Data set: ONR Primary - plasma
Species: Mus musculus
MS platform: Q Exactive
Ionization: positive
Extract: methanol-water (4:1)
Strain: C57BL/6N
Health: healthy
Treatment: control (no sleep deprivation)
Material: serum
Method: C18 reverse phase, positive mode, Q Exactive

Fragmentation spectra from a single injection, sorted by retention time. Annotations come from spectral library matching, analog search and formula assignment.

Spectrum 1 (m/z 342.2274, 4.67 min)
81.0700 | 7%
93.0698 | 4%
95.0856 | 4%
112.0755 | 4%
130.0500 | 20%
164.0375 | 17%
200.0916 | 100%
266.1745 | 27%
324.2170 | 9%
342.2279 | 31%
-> Ion formula probably C18H32NO5+. Confidence 0.88.
Peak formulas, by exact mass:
81.0700 = C6H9+
93.0698 = C7H9+
95.0856 = C7H11+
112.0755 = C6H10NO+
130.0500 = C5H8NO3+
200.0916 = C9H14NO4+
266.1745 = C15H24NO3+
324.2170 = C18H30NO4+
342.2279 = C18H32NO5+ precursor

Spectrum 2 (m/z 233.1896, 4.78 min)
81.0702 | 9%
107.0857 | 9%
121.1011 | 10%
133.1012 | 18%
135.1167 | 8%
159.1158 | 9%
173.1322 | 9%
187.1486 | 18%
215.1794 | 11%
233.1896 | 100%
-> The ion is C16H25O+. Confidence 1.00.
Peak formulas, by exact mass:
81.0702 = C6H9+
107.0857 = C8H11+
121.1011 = C9H13+
133.1012 = C10H13+
135.1167 = C10H15+
173.1322 = C13H17+
187.1486 = C14H19+
215.1794 = C16H23+
233.1896 = C16H25O+ precursor

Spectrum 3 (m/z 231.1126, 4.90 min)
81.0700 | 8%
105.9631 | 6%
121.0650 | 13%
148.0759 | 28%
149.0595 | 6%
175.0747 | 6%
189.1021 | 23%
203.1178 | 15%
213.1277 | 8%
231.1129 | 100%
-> The ion is C13H15N2O2+. Confidence 0.94.
Peak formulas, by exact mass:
81.0700 = C6H9+
121.0650 = C8H9O+
148.0759 = C9H10NO+
149.0595 = C9H9O2+
175.0747 = C11H11O2+
189.1021 = C11H13N2O+
203.1178 = C12H15N2O+
231.1129 = C13H15N2O2+ precursor

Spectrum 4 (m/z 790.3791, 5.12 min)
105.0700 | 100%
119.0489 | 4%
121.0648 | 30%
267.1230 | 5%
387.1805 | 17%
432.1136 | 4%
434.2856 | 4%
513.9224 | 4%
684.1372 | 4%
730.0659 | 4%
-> Ion C44H56NO12+, likely [2M+NH4]+ of C22H26O6; structure open. Another ion of the same compound would help confirm this. Confidence 0.91.
Peak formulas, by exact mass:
105.0700 = C8H9+
119.0489 = C8H7O+
121.0648 = C8H9O+
267.1230 = C14H19O5+
387.1805 = C22H27O6+
432.1136 = C17H22NO12+

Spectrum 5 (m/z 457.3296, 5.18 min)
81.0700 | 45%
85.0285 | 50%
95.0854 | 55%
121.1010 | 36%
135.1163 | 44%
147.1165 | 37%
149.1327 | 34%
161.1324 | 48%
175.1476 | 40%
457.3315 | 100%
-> The ion is C29H45O4+. Confidence 1.00.
Peak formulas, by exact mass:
81.0700 = C6H9+
85.0285 = C4H5O2+
95.0854 = C7H11+
121.1010 = C9H13+
135.1163 = C10H15+
147.1165 = C11H15+
149.1327 = C11H17+
161.1324 = C12H17+
175.1476 = C13H19+
457.3315 = C29H45O4+ precursor

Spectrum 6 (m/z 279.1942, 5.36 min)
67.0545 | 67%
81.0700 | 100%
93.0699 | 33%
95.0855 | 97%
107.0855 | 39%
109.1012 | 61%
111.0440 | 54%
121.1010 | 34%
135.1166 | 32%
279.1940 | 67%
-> The ion is C17H27O3+. Confidence 0.99.
Peak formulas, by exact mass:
67.0545 = C5H7+
81.0700 = C6H9+
93.0699 = C7H9+
95.0855 = C7H11+
107.0855 = C8H11+
109.1012 = C8H13+
111.0440 = C6H7O2+
121.1010 = C9H13+
135.1166 = C10H15+
279.1940 = C17H27O3+ precursor

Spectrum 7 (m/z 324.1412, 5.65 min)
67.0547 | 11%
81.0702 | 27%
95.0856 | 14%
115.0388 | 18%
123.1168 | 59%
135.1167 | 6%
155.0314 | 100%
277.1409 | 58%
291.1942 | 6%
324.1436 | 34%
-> Ion C14H23NNaO6+, likely [M+Na]+ of C14H23NO6; structure open. Class: Fatty Acyls. Confidence 0.94.
Peak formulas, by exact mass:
67.0547 = C5H7+
81.0702 = C6H9+
95.0856 = C7H11+
115.0388 = C5H7O3+
123.1168 = C9H15+
135.1167 = C10H15+
155.0314 = C5H8NaO4+
324.1436 = C14H23NNaO6+ precursor

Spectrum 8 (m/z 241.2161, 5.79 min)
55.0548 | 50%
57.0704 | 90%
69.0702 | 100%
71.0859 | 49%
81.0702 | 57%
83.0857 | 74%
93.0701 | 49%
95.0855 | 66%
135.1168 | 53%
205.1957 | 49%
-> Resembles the [M+H-H2O]+ spectrum of 16-hydroxypalmitic acid (O=C(O)CCCCCCCCCCCCCCCO, m/z 255.2319); the precursor differs by -CH2. Ion formula C15H29O2+.
Peak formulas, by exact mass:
55.0548 = C4H7+
57.0704 = C4H9+
69.0702 = C5H9+
71.0859 = C5H11+
81.0702 = C6H9+
83.0857 = C6H11+
93.0701 = C7H9+
95.0855 = C7H11+
205.1957 = C15H25+

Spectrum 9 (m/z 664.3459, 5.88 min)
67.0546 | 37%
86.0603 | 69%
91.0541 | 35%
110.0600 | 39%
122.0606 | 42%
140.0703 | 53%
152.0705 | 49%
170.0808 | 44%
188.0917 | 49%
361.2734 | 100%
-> Ion C31H55NO12P+, likely [M+H]+ of C31H54NO12P; structure open. Confidence 0.91.
Peak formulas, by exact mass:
67.0546 = C5H7+
86.0603 = C4H8NO+
91.0541 = C7H7+
110.0600 = C6H8NO+
122.0606 = C7H8NO+
140.0703 = C7H10NO2+
152.0705 = C8H10NO2+
170.0808 = C8H12NO3+
188.0917 = C8H14NO4+
361.2734 = C23H37O3+
Candidates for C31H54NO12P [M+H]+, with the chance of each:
CCCCCC=CCC=CCC=CCC=CCCCC(=O)OC(CO)COP(=O)(O)OCCNCC1(O)OCC(O)C(O)C1O (in silico): 0.14
CCCCCC=CCC=CCC=CCC=CCCCC(=O)OCC(O)COP(=O)(O)OCCNCC1(O)OCC(O)C(O)C1O (in silico): 0.08
something else: 0.78

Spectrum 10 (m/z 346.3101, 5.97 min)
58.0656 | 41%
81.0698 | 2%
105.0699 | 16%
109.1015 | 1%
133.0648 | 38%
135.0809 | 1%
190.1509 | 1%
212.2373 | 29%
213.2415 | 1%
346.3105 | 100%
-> Ion C23H40NO+, likely [M]+ of C23H40NO; structure open. Class: Benzene and substituted derivatives. Confidence 0.86.
Peak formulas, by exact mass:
58.0656 = C3H8N+
105.0699 = C8H9+
133.0648 = C9H9O+
212.2373 = C14H30N+
346.3105 = C23H40NO+ precursor
Candidates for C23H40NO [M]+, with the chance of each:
CCCCCCCCCCCC[N+](C)(C)Cc1ccc(C(C)=O)cc1 (in silico): 0.20
dodecyl-dimethyl-[(2R)-1-oxo-1-phenylpropan-2-yl]azanium, CCCCCCCCCCCC[N+](C)(C)C(C)C(=O)c1ccccc1: 0.03
something else: 0.77

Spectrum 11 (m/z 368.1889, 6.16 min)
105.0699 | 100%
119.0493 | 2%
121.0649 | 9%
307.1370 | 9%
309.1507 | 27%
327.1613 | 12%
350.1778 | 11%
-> Ion C19H30NO4S+; neutral C19H29NO4S, RDBE 6; structure open.
Peak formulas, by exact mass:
105.0699 = C8H9+
121.0649 = C8H9O+
307.1370 = C17H23O3S+
309.1507 = C17H25O3S+
327.1613 = C17H27O4S+
350.1778 = C19H28NO3S+

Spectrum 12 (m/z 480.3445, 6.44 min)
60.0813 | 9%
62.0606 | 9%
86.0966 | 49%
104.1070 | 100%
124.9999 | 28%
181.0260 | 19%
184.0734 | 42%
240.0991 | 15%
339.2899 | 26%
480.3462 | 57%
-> The ion is C24H51NO6P+. Class: Glycerophospholipids. Confidence 1.00.
Peak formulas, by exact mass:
60.0813 = C3H10N+
62.0606 = C2H8NO+
86.0966 = C5H12N+
104.1070 = C5H14NO+
124.9999 = C2H6O4P+
181.0260 = C5H10O5P+
184.0734 = C5H15NO4P+
240.0991 = C8H19NO5P+
339.2899 = C21H39O3+
480.3462 = C24H51NO6P+ precursor

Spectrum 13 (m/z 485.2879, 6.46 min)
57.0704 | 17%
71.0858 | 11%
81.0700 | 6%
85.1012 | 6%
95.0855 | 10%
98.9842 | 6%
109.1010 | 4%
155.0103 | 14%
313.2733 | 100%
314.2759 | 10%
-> Tentative: LPG 16:0 (C22H45O9P, [M+H]+).
Peak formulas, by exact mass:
109.1010 = C8H13+
155.0103 = C3H8O5P+
313.2733 = C19H37O3+

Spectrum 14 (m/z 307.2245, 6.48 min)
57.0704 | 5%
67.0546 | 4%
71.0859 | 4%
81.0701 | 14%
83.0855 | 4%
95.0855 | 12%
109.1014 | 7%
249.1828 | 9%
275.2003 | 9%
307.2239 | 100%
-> The ion is C17H32NaO3+. Another ion of the same compound would help confirm this. Confidence 0.95.
Peak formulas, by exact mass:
57.0704 = C4H9+
67.0546 = C5H7+
71.0859 = C5H11+
81.0701 = C6H9+
83.0855 = C6H11+
95.0855 = C7H11+
109.1014 = C8H13+
249.1828 = C14H26NaO2+
307.2239 = C17H32NaO3+ precursor

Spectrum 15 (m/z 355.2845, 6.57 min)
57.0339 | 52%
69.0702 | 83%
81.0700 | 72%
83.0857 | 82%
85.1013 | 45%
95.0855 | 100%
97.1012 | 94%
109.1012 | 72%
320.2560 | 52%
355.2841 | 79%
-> The ion is C21H39O4+. Confidence 1.00.
Peak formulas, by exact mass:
57.0339 = C3H5O+
69.0702 = C5H9+
81.0700 = C6H9+
83.0857 = C6H11+
85.1013 = C6H13+
95.0855 = C7H11+
97.1012 = C7H13+
109.1012 = C8H13+
355.2841 = C21H39O4+ precursor

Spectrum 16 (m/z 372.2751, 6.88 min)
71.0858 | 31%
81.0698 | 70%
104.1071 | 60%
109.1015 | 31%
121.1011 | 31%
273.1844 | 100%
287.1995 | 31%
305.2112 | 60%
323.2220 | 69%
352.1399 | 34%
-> The ion is C20H38NO5+. Confidence 1.00.
Peak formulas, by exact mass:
71.0858 = C5H11+
81.0698 = C6H9+
109.1015 = C8H13+
121.1011 = C9H13+
273.1844 = C18H25O2+
287.1995 = C19H27O2+
305.2112 = C19H29O3+
323.2220 = C19H31O4+

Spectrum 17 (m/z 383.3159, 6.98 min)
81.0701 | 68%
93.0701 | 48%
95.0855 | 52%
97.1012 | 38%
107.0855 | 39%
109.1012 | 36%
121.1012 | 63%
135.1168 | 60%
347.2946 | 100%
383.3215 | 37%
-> Level 3: related to the [M+H]+ ion of Acaranoic acid, CCCCCCCCCCC1CC(C(=O)O)C(C)C(=O)O1, with +C6H12 (+84.0939 Da). So [M+H]+ of C23H42O4. The link is tentative.
Peak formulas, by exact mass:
81.0701 = C6H9+
93.0701 = C7H9+
95.0855 = C7H11+
97.1012 = C7H13+
107.0855 = C8H11+
109.1012 = C8H13+
121.1012 = C9H13+
135.1168 = C10H15+
347.2946 = C23H39O2+

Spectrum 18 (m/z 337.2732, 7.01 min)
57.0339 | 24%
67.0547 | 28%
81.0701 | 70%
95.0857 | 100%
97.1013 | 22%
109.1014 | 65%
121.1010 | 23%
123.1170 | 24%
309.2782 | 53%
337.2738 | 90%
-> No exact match. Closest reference: MG 16:1 ([M+H-H2O]+ 311.2581), shifted by +26.0157 (+C2H2). That gives C21H37O3+. The scaffold is a hypothesis.
Peak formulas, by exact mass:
57.0339 = C3H5O+
67.0547 = C5H7+
81.0701 = C6H9+
95.0857 = C7H11+
97.1013 = C7H13+
109.1014 = C8H13+
121.1010 = C9H13+
123.1170 = C9H15+
337.2738 = C21H37O3+ precursor

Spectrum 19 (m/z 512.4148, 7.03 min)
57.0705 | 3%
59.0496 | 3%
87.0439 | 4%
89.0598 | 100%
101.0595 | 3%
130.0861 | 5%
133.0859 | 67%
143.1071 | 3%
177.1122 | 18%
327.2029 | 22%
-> Ion C26H58NO8+, likely [M+NH4]+ of C26H54O8; structure open. Class: Organooxygen compounds. Confidence 0.95.
Peak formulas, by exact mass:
87.0439 = C4H7O2+
89.0598 = C4H9O2+
133.0859 = C6H13O3+
177.1122 = C8H17O4+
Candidates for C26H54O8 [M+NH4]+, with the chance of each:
Dodecylheptaglycol, CCCCCCCCCCCCOCCOCCOCCOCCOCCOCCOCCO: 0.30
CCCCCCCCCCC(C)OCCOCCOCCOCCOCCOCCOCCO (in silico): 0.05
something else: 0.65

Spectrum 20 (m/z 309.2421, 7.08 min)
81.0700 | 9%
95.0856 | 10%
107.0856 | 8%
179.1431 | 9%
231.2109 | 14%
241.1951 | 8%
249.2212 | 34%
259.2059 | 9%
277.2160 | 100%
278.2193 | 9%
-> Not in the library, but it fragments like Methyl jasmonate (CCC=CCC1C(=O)CCC1CC(=O)OC) offset by +84.0939 = +C6H12. That gives C19H32O3 ([M+H]+). The link is tentative.
Peak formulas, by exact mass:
81.0700 = C6H9+
95.0856 = C7H11+
107.0856 = C8H11+
179.1431 = C12H19O+
231.2109 = C17H27+
249.2212 = C17H29O+
259.2059 = C18H27O+
277.2160 = C18H29O2+

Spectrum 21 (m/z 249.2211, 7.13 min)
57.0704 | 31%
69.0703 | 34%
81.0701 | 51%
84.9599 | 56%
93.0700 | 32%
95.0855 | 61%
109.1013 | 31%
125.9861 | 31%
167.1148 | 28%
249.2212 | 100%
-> The ion is C17H29O+. Confidence 0.99.
Peak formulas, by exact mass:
57.0704 = C4H9+
69.0703 = C5H9+
81.0701 = C6H9+
93.0700 = C7H9+
95.0855 = C7H11+
109.1013 = C8H13+
249.2212 = C17H29O+ precursor

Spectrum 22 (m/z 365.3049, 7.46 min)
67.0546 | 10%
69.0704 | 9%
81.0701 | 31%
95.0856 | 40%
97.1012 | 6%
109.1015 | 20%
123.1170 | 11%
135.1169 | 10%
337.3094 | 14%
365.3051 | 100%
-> The ion is C23H41O3+. Confidence 0.98.
Peak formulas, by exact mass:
67.0546 = C5H7+
69.0704 = C5H9+
81.0701 = C6H9+
95.0856 = C7H11+
97.1012 = C7H13+
109.1015 = C8H13+
123.1170 = C9H15+
135.1169 = C10H15+
337.3094 = C22H41O2+
365.3051 = C23H41O3+ precursor

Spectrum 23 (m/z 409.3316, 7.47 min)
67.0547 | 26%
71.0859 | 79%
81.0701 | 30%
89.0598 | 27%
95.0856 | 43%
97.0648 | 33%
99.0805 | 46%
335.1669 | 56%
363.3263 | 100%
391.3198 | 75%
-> The ion is C25H45O4+. Confidence 0.99.
Peak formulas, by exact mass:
67.0547 = C5H7+
71.0859 = C5H11+
81.0701 = C6H9+
95.0856 = C7H11+
97.0648 = C6H9O+
99.0805 = C6H11O+
363.3263 = C24H43O2+
391.3198 = C25H43O3+

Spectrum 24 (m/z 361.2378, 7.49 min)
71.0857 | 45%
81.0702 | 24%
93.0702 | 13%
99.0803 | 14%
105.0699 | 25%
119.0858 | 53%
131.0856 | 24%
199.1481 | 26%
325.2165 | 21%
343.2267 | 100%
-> Ion formula probably C22H33O4+. Confidence 0.72.
Peak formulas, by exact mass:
71.0857 = C5H11+
81.0702 = C6H9+
93.0702 = C7H9+
99.0803 = C6H11O+
105.0699 = C8H9+
119.0858 = C9H11+
131.0856 = C10H11+
199.1481 = C15H19+
325.2165 = C22H29O2+
343.2267 = C22H31O3+

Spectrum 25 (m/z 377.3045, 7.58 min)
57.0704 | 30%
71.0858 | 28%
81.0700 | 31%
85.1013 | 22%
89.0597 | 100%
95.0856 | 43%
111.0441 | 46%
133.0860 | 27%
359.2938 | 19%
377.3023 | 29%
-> The ion is C24H41O3+. Confidence 0.99.
Peak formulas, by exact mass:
57.0704 = C4H9+
71.0858 = C5H11+
81.0700 = C6H9+
85.1013 = C6H13+
95.0856 = C7H11+
111.0441 = C6H7O2+
359.2938 = C24H39O2+
377.3023 = C24H41O3+ precursor

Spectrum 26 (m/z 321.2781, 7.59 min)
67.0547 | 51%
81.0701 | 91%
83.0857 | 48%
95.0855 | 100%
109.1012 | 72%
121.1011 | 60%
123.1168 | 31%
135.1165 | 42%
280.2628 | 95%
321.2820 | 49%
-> The ion is C21H37O2+. Confidence 1.00.
Peak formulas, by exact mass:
67.0547 = C5H7+
81.0701 = C6H9+
83.0857 = C6H11+
95.0855 = C7H11+
109.1012 = C8H13+
121.1011 = C9H13+
123.1168 = C9H15+
135.1165 = C10H15+
321.2820 = C21H37O2+ precursor

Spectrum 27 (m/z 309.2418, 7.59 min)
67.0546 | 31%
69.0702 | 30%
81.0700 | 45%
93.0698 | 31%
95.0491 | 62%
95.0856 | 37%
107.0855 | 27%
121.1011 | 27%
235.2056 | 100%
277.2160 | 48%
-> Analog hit: FA 18:3;O | [M+H]+ | delta +14.0157 | +CH2. That gives C19H32O3 ([M+H]+). The scaffold is a hypothesis.
Peak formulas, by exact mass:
67.0546 = C5H7+
69.0702 = C5H9+
81.0700 = C6H9+
93.0698 = C7H9+
95.0491 = C6H7O+
95.0856 = C7H11+
107.0855 = C8H11+
121.1011 = C9H13+
277.2160 = C18H29O2+

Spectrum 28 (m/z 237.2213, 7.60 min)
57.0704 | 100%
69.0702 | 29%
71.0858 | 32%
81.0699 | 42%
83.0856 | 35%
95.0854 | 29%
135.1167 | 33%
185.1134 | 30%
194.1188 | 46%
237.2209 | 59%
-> The ion is C16H29O+. Confidence 1.00.
Peak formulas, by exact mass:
57.0704 = C4H9+
69.0702 = C5H9+
71.0858 = C5H11+
81.0699 = C6H9+
83.0856 = C6H11+
95.0854 = C7H11+
135.1167 = C10H15+
237.2209 = C16H29O+ precursor

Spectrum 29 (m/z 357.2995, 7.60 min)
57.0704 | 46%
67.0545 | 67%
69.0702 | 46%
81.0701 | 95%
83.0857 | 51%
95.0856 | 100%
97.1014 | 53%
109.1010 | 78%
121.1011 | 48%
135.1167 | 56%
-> Ion C21H41O4+, likely [M+H]+ of C21H40O4; structure open. Confidence 0.94.
Peak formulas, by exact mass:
57.0704 = C4H9+
67.0545 = C5H7+
69.0702 = C5H9+
81.0701 = C6H9+
83.0857 = C6H11+
95.0856 = C7H11+
97.1014 = C7H13+
109.1010 = C8H13+
121.1011 = C9H13+
135.1167 = C10H15+
Candidates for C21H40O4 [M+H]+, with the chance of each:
Japanic acid, O=C(O)CCCCCCCCCCCCCCCCCCCC(=O)O: 0.46
something else: 0.54

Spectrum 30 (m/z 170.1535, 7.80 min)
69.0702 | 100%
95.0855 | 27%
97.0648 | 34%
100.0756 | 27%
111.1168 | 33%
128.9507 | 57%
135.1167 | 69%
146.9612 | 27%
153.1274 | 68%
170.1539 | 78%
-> The ion is C10H20NO+. Confidence 1.00.
Peak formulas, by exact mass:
69.0702 = C5H9+
95.0855 = C7H11+
97.0648 = C6H9O+
100.0756 = C5H10NO+
111.1168 = C8H15+
135.1167 = C10H15+
153.1274 = C10H17O+
170.1539 = C10H20NO+ precursor

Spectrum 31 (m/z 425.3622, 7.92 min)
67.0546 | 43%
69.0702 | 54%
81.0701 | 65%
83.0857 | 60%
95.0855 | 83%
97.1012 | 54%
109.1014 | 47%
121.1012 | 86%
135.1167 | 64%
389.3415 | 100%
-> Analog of MG 24:1; mass difference -16.0313, -CH4. Ion C26H49O4+, neutral C26H48O4. The scaffold is a hypothesis.
Peak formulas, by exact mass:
67.0546 = C5H7+
69.0702 = C5H9+
81.0701 = C6H9+
83.0857 = C6H11+
95.0855 = C7H11+
97.1012 = C7H13+
109.1014 = C8H13+
121.1012 = C9H13+
135.1167 = C10H15+

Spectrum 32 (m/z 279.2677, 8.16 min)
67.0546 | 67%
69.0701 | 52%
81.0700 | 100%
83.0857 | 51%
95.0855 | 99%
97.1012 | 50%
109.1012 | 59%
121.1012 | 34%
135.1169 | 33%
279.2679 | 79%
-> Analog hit: FA 16:1 | [M+H-H2O]+ | delta +42.0470 | +C3H6. That gives C19H35O+. Likely change: C3H6 more (longer chain).
Peak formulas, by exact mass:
67.0546 = C5H7+
69.0701 = C5H9+
81.0700 = C6H9+
83.0857 = C6H11+
95.0855 = C7H11+
97.1012 = C7H13+
109.1012 = C8H13+
121.1012 = C9H13+
135.1169 = C10H15+
279.2679 = C19H35O+ precursor

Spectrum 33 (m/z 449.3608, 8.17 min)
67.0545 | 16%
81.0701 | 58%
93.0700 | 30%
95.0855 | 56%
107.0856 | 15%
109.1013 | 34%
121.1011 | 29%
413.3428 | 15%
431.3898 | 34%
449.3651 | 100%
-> The ion is C28H49O4+. Confidence 0.98.
Peak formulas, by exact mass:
67.0545 = C5H7+
81.0701 = C6H9+
93.0700 = C7H9+
95.0855 = C7H11+
107.0856 = C8H11+
109.1013 = C8H13+
121.1011 = C9H13+
413.3428 = C28H45O2+
449.3651 = C28H49O4+ precursor

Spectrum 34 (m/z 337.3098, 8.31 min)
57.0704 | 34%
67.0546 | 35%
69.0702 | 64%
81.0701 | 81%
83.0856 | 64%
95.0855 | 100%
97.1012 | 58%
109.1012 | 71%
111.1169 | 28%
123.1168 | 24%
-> The ion is C22H41O2+. Class: Fatty Acyls. Confidence 1.00.
Peak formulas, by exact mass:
57.0704 = C4H9+
67.0546 = C5H7+
69.0702 = C5H9+
81.0701 = C6H9+
83.0856 = C6H11+
95.0855 = C7H11+
97.1012 = C7H13+
109.1012 = C8H13+
111.1169 = C8H15+
123.1168 = C9H15+

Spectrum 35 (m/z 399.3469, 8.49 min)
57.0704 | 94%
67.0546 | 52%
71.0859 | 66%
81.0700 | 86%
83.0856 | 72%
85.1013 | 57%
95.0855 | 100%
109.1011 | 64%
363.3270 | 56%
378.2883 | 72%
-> Ion C24H47O4+, likely [M+H]+ of C24H46O4; structure open. Confidence 0.98.
Peak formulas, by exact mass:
57.0704 = C4H9+
67.0546 = C5H7+
71.0859 = C5H11+
81.0700 = C6H9+
83.0856 = C6H11+
85.1013 = C6H13+
95.0855 = C7H11+
109.1011 = C8H13+
363.3270 = C24H43O2+
Candidates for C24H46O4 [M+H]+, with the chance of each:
Tetracosanedioic acid, O=C(O)CCCCCCCCCCCCCCCCCCCCCCC(=O)O: 0.50
something else: 0.50

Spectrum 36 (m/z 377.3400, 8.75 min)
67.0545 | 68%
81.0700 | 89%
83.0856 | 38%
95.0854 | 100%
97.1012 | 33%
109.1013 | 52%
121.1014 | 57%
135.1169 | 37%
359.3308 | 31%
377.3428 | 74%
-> The ion is C25H45O2+. Confidence 1.00.
Peak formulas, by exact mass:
67.0545 = C5H7+
81.0700 = C6H9+
83.0856 = C6H11+
95.0854 = C7H11+
97.1012 = C7H13+
109.1013 = C8H13+
121.1014 = C9H13+
135.1169 = C10H15+
359.3308 = C25H43O+
377.3428 = C25H45O2+ precursor

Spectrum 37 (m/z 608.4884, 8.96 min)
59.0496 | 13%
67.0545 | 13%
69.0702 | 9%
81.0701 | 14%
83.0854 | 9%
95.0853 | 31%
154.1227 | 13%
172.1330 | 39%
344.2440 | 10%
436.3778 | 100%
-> Formula only (level 4): ion C36H66NO6+; adduct uncertain.
Peak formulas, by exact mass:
59.0496 = C3H7O+
67.0545 = C5H7+
69.0702 = C5H9+
81.0701 = C6H9+
83.0854 = C6H11+
95.0853 = C7H11+
154.1227 = C9H16NO+
172.1330 = C9H18NO2+
344.2440 = C18H34NO5+
436.3778 = C27H50NO3+

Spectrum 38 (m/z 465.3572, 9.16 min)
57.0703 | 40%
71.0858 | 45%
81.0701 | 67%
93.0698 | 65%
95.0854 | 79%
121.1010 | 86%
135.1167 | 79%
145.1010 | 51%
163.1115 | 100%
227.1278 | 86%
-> The ion is C28H49O5+. Confidence 0.97.
Peak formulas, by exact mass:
57.0703 = C4H9+
71.0858 = C5H11+
81.0701 = C6H9+
93.0698 = C7H9+
95.0854 = C7H11+
121.1010 = C9H13+
135.1167 = C10H15+
145.1010 = C11H13+
163.1115 = C11H15O+
227.1278 = C12H19O4+
